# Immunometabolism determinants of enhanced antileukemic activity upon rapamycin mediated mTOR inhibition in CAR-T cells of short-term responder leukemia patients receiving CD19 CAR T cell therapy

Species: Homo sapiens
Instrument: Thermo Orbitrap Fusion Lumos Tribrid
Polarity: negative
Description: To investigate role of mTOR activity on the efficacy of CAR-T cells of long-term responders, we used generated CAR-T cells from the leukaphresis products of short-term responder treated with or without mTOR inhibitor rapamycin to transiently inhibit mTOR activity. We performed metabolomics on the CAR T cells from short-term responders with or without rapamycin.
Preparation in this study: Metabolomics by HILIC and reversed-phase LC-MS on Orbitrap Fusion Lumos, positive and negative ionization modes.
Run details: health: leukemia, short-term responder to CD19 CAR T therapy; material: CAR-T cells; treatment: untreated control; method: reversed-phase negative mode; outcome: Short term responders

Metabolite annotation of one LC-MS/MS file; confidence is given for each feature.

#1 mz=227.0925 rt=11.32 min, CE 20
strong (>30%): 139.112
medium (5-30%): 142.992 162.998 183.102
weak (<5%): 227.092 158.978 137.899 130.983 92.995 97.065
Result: C11H15O5-; most likely C11H16O5 as [M-H]-. No structure assigned.
Peak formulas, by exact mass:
  227.092 precursor
  183.102 C10H15O3-
  139.112 C9H15O-
Ranked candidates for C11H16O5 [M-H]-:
  CC1=CC(=O)OC1(O)CCC(C)CC(=O)O, p=7%
  none of these, p=93%

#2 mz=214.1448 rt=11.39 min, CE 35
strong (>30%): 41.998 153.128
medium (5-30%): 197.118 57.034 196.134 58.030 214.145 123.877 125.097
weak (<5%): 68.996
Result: C11H20NO3-; most likely C11H21NO3 as [M-H]-. No structure assigned.
Peak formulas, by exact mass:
  214.145 precursor
  197.118 C11H17O3-
  196.134 C11H18NO2-
  153.128 C10H17O-
  125.097 C8H13O-
  58.030 C2H4NO-
  57.034 C3H5O-
  41.998 CNO-
Ranked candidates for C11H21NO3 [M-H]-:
  11-amino-11-oxoundecanoic acid, NC(=O)CCCCCCCCCC(=O)O (in silico), p=15%
  N-hydroxy-10-oxoundecanamide, CC(=O)CCCCCCCCC(=O)NO, p=4%
  none of these, p=81%

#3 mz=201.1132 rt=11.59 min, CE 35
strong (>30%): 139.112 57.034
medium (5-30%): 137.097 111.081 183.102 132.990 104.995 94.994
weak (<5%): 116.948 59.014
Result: Level 3: related to the [M-H]- ion of Undecanedioic acid, O=C(O)CCCCCCCCCC(=O)O, with -CH2 (-14.0157 Da). (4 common, 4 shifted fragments) So [M-H]- of C10H18O4. The scaffold is a hypothesis.
Peak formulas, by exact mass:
  183.102 C10H15O3-
  139.112 C9H15O-
  137.097 C9H13O-
  111.081 C7H11O-
  57.034 C3H5O-

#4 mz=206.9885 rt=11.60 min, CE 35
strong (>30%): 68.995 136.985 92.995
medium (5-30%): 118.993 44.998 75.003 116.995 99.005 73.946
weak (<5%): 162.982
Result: The ion is C5HF6O2-.
Peak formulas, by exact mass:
  162.982 C3F5O2-
  136.985 C4F3O2-
  118.993 C2F5-
  116.995 C5F3-
  99.005 C5HF2-
  92.995 C3F3-
  68.995 CF3-
  44.998 CHO2-

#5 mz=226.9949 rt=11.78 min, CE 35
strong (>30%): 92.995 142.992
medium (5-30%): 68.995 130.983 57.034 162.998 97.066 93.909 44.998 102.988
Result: The ion is C5H2F7O2-.
Peak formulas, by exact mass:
  162.998 C4HF6-
  142.992 C4F5-
  92.995 C3F3-
  68.995 CF3-
  44.998 CHO2-
